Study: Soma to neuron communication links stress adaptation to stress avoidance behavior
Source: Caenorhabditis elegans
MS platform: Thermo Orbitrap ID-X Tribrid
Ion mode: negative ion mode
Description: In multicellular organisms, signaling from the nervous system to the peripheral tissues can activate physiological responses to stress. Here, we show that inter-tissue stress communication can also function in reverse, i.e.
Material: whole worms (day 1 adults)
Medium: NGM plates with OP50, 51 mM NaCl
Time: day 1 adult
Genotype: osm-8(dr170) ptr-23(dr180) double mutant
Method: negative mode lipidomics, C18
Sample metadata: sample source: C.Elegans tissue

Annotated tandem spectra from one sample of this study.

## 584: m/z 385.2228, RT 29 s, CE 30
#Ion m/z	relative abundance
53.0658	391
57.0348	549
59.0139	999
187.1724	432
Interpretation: Ion formula C20H33O7-; adduct and structure open. (p = 0.91).
Assigned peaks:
  m/z 57.0348 C3H5O-
  m/z 59.0139 C2H3O2-

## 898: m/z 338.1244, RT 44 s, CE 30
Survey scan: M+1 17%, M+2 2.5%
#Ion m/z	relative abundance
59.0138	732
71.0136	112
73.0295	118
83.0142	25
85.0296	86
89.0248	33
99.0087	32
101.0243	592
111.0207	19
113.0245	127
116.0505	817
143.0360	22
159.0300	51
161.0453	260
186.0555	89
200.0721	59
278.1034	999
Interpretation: Ion formula C16H20NO7-; adduct and structure open. (p = 0.96).
Assigned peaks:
  m/z 59.0138 C2H3O2-
  m/z 71.0136 C3H3O2-
  m/z 73.0295 C3H5O2-
  m/z 85.0296 C4H5O2-
  m/z 101.0243 C4H5O3-
  m/z 113.0245 C5H5O3-
  m/z 116.0505 C8H6N-
  m/z 159.0300 C6H7O5-
  m/z 161.0453 C6H9O5-
  m/z 186.0555 C11H8NO2-
  m/z 200.0721 C12H10NO2-
  m/z 278.1034 C14H16NO5-

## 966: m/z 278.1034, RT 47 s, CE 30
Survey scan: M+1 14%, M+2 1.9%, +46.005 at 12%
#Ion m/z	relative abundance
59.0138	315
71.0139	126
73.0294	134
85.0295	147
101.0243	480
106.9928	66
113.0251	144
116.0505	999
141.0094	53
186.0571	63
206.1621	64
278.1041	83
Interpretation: Ion formula probably C14H16NO5-. (p = 0.81).
Assigned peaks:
  m/z 59.0138 C2H3O2-
  m/z 71.0139 C3H3O2-
  m/z 73.0294 C3H5O2-
  m/z 85.0295 C4H5O2-
  m/z 101.0243 C4H5O3-
  m/z 113.0251 C5H5O3-
  m/z 116.0505 C8H6N-
  m/z 278.1041 C14H16NO5- precursor

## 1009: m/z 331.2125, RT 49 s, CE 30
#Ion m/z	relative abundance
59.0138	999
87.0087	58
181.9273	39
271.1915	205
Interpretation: Ion formula C17H31O6-; adduct and structure open. (p = 0.91).
Assigned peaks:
  m/z 59.0138 C2H3O2-
  m/z 87.0087 C3H3O3-
  m/z 271.1915 C15H27O4-

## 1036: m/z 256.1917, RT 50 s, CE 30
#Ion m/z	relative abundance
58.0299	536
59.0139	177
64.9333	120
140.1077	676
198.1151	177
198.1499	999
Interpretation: Ion formula C14H26NO3-; adduct and structure open. (p = 0.91).
Assigned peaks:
  m/z 58.0299 C2H4NO-
  m/z 59.0139 C2H3O2-
  m/z 140.1077 C8H14NO-
  m/z 198.1499 C11H20NO2-
